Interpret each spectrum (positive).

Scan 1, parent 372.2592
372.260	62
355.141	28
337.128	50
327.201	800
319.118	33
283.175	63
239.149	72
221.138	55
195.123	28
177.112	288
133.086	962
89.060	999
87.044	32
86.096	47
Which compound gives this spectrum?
Ion C16H38NO8+, likely [M+NH4]+ of C16H34O8; structure open. Class: Organooxygen compounds. Estimated probability 0.96. It comes off at 195 s.
Peaks: m/z 372.260 C16H38NO8+ precursor; m/z 327.201 C14H31O8+ (C2H7N lost); m/z 283.175 C12H27O7+ (C4H11NO lost); m/z 239.149 C10H23O6+; m/z 177.112 C8H17O4+; m/z 133.086 C6H13O3+; m/z 89.060 C4H9O2+
Structure candidates for C16H34O8 [M+NH4]+, most likely first: CCOCCOCCOCCOCCOCCOCCOCCO (0.20); something else (0.80)

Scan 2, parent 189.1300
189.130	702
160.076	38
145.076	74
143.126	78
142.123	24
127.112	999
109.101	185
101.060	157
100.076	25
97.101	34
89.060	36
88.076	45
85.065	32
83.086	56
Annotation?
Composition C10H21OS+; not identified further. Estimated probability 0.96. It comes off at 196 s.
Peaks: m/z 189.130 C10H21OS+ precursor; m/z 127.112 C8H15O+ (C2H6S lost); m/z 109.101 C8H13+ (C2H8OS lost); m/z 83.086 C6H11+
Structure candidates for C10H21OS [M]+, most likely first: CC(=O)CCCCCC[S+](C)C (in silico) (0.11); something else (0.89)

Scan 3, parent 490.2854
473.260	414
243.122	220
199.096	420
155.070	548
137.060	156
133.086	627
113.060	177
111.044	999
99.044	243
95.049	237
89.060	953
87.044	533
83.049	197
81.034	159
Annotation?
Ion C20H44NO12+, likely [M+NH4]+ of C20H40O12; structure open. Class: Organooxygen compounds. Estimated probability 0.96. It comes off at 196 s.
Peaks: m/z 473.260 C20H41O12+ (NH3 lost); m/z 243.122 C12H19O5+; m/z 199.096 C10H15O4+; m/z 155.070 C8H11O3+; m/z 137.060 C8H9O2+; m/z 133.086 C6H13O3+; m/z 113.060 C6H9O2+; m/z 111.044 C6H7O2+; m/z 99.044 C5H7O2+; m/z 95.049 C6H7O+; m/z 89.060 C4H9O2+; m/z 87.044 C4H7O2+; m/z 83.049 C5H7O+; m/z 81.034 C5H5O+

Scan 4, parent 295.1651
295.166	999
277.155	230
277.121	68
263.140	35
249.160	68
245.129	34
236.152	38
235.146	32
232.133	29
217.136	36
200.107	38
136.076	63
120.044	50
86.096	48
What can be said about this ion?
Best ion formula, uncertain: C15H23N2O4+. Estimated probability 0.67. It comes off at 199 s.
Peaks: m/z 295.166 C15H23N2O4+ precursor; m/z 277.155 C15H21N2O3+ (H2O lost); m/z 263.140 C14H19N2O3+ (CH4O lost); m/z 249.160 C14H21N2O2+ (CH2O2 lost); m/z 245.129 C14H17N2O2+ (CH6O2 lost); m/z 236.152 C13H20N2O2+•; m/z 232.133 C14H18NO2+ (CH5NO2 lost); m/z 200.107 C13H14NO+ (C2H9NO3 lost); m/z 136.076 C8H10NO+; m/z 120.044 C7H6NO+; m/z 86.096 C5H12N+

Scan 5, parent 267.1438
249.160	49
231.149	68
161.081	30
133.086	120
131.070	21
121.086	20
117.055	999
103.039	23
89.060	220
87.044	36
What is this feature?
Ion C11H23O7+, likely [M+H]+ of C11H22O7; structure open. Class: Carboxylic acids and derivatives. Estimated probability 0.99. It comes off at 199 s.
Peaks: m/z 133.086 C6H13O3+; m/z 117.055 C5H9O3+; m/z 89.060 C4H9O2+
Structure candidates for C11H22O7 [M+H]+, most likely first: COC(=O)COCCOCCOCCOCCO (0.37); something else (0.63)

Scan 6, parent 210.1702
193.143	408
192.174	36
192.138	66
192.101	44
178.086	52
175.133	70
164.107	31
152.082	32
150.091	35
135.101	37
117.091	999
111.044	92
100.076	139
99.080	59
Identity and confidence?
Ion C9H24NO4+, likely [M+NH4]+ of C9H20O4; structure open. Class: Organooxygen compounds. Estimated probability 0.95. It comes off at 204 s.
Peaks: m/z 193.143 C9H21O4+ (NH3 lost); m/z 175.133 C9H19O3+ (H2O + NH3 lost); m/z 117.091 C6H13O2+ (C3H11NO2 lost); m/z 99.080 C6H11O+
Structure candidates for C9H20O4 [M+NH4]+, most likely first: 1-[2-(2-hydroxypropoxy)propoxy]propan-2-ol, CC(O)COCC(C)OCC(C)O (0.12); 3-[3-(3-hydroxypropoxy)propoxy]propan-1-ol, OCCCOCCCOCCCO (0.08); something else (0.80)

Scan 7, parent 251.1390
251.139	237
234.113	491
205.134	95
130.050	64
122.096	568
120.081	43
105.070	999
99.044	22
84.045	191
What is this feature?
Ion C13H19N2O3+, likely [M+H]+ of C13H18N2O3; structure open. Class: Carboxylic acids and derivatives. Estimated probability 0.99. It comes off at 207 s.
Peaks: m/z 251.139 C13H19N2O3+ precursor; m/z 234.113 C13H16NO3+ (NH3 lost); m/z 205.134 C12H17N2O+ (CH2O2 lost); m/z 130.050 C5H8NO3+; m/z 122.096 C8H12N+; m/z 120.081 C8H10N+; m/z 105.070 C8H9+; m/z 84.045 C4H6NO+
Structure candidates for C13H18N2O3 [M+H]+, most likely first: 2-amino-5-oxo-5-(2-phenylethylamino)pentanoic acid, NC(CCC(=O)NCCc1ccccc1)C(=O)O (in silico) (0.23); something else (0.77)

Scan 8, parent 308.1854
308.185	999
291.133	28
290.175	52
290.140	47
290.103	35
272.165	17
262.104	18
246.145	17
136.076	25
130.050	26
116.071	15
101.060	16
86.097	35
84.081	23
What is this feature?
Composition C17H26NO4+; not identified further. Estimated probability 0.97. It comes off at 207 s.
Peaks: m/z 308.185 C17H26NO4+ precursor; m/z 290.175 C17H24NO3+ (H2O lost); m/z 272.165 C17H22NO2+ (2 H2O lost); m/z 136.076 C8H10NO+; m/z 130.050 C5H8NO3+; m/z 116.071 C5H10NO2+; m/z 101.060 C5H9O2+; m/z 86.097 C5H12N+; m/z 84.081 C5H10N+

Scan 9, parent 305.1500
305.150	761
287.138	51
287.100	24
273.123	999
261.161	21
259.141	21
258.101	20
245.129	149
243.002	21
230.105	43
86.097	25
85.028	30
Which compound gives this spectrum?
Ion C16H21N2O4+, likely [M+H]+ of C16H20N2O4; structure open. Estimated probability 0.92. It comes off at 208 s.
Peaks: m/z 305.150 C16H21N2O4+ precursor; m/z 287.138 C16H19N2O3+ (H2O lost); m/z 273.123 C15H17N2O3+ (CH4O lost); m/z 245.129 C14H17N2O2+ (C2H4O2 lost)
Structure candidates for C16H20N2O4 [M+H]+, most likely first: Tomaymycin, CC=C1CC2C(OC)Nc3cc(O)c(OC)cc3C(=O)N2C1 (0.39); something else (0.61)

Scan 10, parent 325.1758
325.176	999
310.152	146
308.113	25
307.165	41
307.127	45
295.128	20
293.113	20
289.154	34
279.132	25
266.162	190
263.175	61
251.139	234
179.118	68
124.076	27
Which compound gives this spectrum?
Best ion formula, uncertain: C16H25N2O5+. Estimated probability 0.69. It comes off at 211 s.
Peaks: m/z 325.176 C16H25N2O5+ precursor; m/z 310.152 C15H22N2O5+•; m/z 307.165 C16H23N2O4+ (H2O lost); m/z 289.154 C16H21N2O3+ (2 H2O lost); m/z 266.162 C14H22N2O3+•; m/z 263.175 C15H23N2O2+ (CH2O3 lost); m/z 251.139 C13H19N2O3+ (C3H6O2 lost); m/z 179.118 C10H15N2O+; m/z 124.076 C7H10NO+

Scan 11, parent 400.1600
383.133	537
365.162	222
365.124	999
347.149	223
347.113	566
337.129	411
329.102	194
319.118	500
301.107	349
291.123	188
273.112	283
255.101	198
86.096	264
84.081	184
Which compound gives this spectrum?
Composition C18H26NO9+; not identified further. Estimated probability 1.00. It comes off at 212 s.
Peaks: m/z 383.133 C18H23O9+ (NH3 lost); m/z 365.124 C18H21O8+ (H2O + NH3 lost); m/z 347.113 C18H19O7+ (2 H2O + NH3 lost); m/z 337.129 C17H21O7+ (CH5NO2 lost); m/z 329.102 C18H17O6+ (H9NO3 lost); m/z 319.118 C17H19O6+ (CH7NO3 lost); m/z 301.107 C17H17O5+ (CH9NO4 lost); m/z 291.123 C16H19O5+; m/z 273.112 C16H17O4+; m/z 255.101 C16H15O3+

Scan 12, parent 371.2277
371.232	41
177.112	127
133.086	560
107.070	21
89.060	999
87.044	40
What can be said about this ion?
Composition C16H35O9+; not identified further. Class: Organooxygen compounds. Estimated probability 0.99. It comes off at 213 s.
Peaks: m/z 371.232 C16H35O9+ precursor; m/z 177.112 C8H17O4+; m/z 133.086 C6H13O3+; m/z 89.060 C4H9O2+

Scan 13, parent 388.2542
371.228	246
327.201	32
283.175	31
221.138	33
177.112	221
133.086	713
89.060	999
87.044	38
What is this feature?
C16H34O9, seen as [M+NH4]+; assigned to Octaethylene glycol, OCCOCCOCCOCCOCCOCCOCCOCCO. Class: Organooxygen compounds. Estimated probability 0.91. It comes off at 214 s.
Peaks: m/z 371.228 C16H35O9+ (NH3 lost); m/z 177.112 C8H17O4+; m/z 133.086 C6H13O3+; m/z 89.060 C4H9O2+
Structure candidates for C16H34O9 [M+NH4]+, most likely first: Octaethylene glycol, OCCOCCOCCOCCOCCOCCOCCOCCO (0.91); something else (0.09)

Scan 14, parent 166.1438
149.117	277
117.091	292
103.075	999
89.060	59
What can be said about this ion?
Ion C7H20NO3+, likely [M+NH4]+ of C7H16O3; structure open. Estimated probability 0.98. It comes off at 214 s.
Peaks: m/z 149.117 C7H17O3+ (NH3 lost); m/z 117.091 C6H13O2+ (CH7NO lost); m/z 103.075 C5H11O2+ (C2H9NO lost); m/z 89.060 C4H9O2+ (C3H11NO lost)
Structure candidates for C7H16O3 [M+NH4]+, most likely first: 1-ethoxy-2-(2-methoxyethoxy)ethane, CCOCCOCCOC (0.07); 1-ethoxy-2,3-dimethoxypropane, CCOCC(COC)OC (0.03); something else (0.90)

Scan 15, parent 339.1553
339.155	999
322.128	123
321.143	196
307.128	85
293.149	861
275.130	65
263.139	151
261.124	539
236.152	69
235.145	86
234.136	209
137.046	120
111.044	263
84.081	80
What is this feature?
Composition C16H23N2O6+; not identified further. Estimated probability 0.99. It comes off at 216 s.
Peaks: m/z 339.155 C16H23N2O6+ precursor; m/z 322.128 C16H20NO6+ (NH3 lost); m/z 307.128 C15H19N2O5+ (CH4O lost); m/z 293.149 C15H21N2O4+ (CH2O2 lost); m/z 263.139 C14H19N2O3+ (C2H4O3 lost); m/z 261.124 C14H17N2O3+ (C2H6O3 lost); m/z 235.145 C13H19N2O2+; m/z 234.136 C13H18N2O2+•; m/z 111.044 C6H7O2+; m/z 84.081 C5H10N+

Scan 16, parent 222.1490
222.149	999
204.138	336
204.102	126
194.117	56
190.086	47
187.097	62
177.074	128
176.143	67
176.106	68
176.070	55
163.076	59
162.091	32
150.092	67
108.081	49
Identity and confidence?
Composition C13H20NO2+; not identified further. Estimated probability 0.99. It comes off at 217 s.
Peaks: m/z 222.149 C13H20NO2+ precursor; m/z 204.138 C13H18NO+ (H2O lost); m/z 194.117 C11H16NO2+ (C2H4 lost); m/z 176.143 C12H18N+ (CH2O2 lost); m/z 176.106 C11H14NO+ (C2H6O lost); m/z 163.076 C10H11O2+ (C3H9N lost); m/z 162.091 C10H12NO+ (C3H8O lost); m/z 150.092 C9H12NO+ (C4H8O lost); m/z 108.081 C7H10N+

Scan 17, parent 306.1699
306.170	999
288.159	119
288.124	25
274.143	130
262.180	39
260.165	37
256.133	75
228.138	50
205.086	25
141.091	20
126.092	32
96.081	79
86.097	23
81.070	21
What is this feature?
Ion C17H24NO4+, likely [M+H]+ of C17H23NO4; structure open. Estimated probability 0.86. It comes off at 219 s.
Peaks: m/z 306.170 C17H24NO4+ precursor; m/z 288.159 C17H22NO3+ (H2O lost); m/z 274.143 C16H20NO3+ (CH4O lost); m/z 262.180 C16H24NO2+ (CO2 lost); m/z 260.165 C16H22NO2+ (CH2O2 lost); m/z 256.133 C16H18NO2+ (CH6O2 lost); m/z 228.138 C15H18NO+ (C2H6O3 lost); m/z 205.086 C12H13O3+; m/z 141.091 C8H13O2+; m/z 126.092 C7H12NO+; m/z 96.081 C6H10N+; m/z 86.097 C5H12N+; m/z 81.070 C6H9+

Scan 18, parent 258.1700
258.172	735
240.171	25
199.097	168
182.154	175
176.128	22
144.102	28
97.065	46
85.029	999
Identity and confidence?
CAR 6:1, C13H23NO4, [M+H]+; acylcarnitine by its class-specific fragments. It comes off at 222 s.
Peaks: m/z 258.172 C13H24NO4+ precursor; m/z 199.097 C10H15O4+ (C3H9N lost); m/z 182.154 C11H20NO+ (C2H4O3 lost); m/z 97.065 C6H9O+; m/z 85.029 C4H5O2+

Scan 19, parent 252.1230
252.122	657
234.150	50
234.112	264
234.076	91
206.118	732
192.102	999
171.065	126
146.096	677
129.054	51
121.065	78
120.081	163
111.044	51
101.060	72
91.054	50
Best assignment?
Ion C13H18NO4+, likely [M+H]+ of C13H17NO4; structure open. Class: Carboxylic acids and derivatives. Estimated probability 0.97. It comes off at 222 s.
Peaks: m/z 252.122 C13H18NO4+ precursor; m/z 234.112 C13H16NO3+ (H2O lost); m/z 206.118 C12H16NO2+ (CH2O2 lost); m/z 192.102 C11H14NO2+ (C2H4O2 lost); m/z 171.065 C8H11O4+ (C5H7N lost); m/z 146.096 C10H12N+; m/z 129.054 C6H9O3+; m/z 121.065 C8H9O+; m/z 120.081 C8H10N+; m/z 111.044 C6H7O2+; m/z 101.060 C5H9O2+; m/z 91.054 C7H7+

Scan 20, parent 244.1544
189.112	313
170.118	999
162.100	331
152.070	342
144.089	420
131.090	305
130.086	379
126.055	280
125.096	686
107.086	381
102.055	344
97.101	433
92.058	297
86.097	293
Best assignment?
Composition C12H22NO4+; not identified further. Estimated probability 0.98. It comes off at 223 s.
Peaks: m/z 189.112 C9H17O4+ (C3H5N lost); m/z 170.118 C9H16NO2+ (C3H6O2 lost); m/z 130.086 C6H12NO2+; m/z 126.055 C6H8NO2+; m/z 125.096 C8H13O+; m/z 107.086 C8H11+; m/z 102.055 C4H8NO2+; m/z 97.101 C7H13+; m/z 86.097 C5H12N+

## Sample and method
Source given for the study: environmental samples
Instrument: Q Exactive
Sample: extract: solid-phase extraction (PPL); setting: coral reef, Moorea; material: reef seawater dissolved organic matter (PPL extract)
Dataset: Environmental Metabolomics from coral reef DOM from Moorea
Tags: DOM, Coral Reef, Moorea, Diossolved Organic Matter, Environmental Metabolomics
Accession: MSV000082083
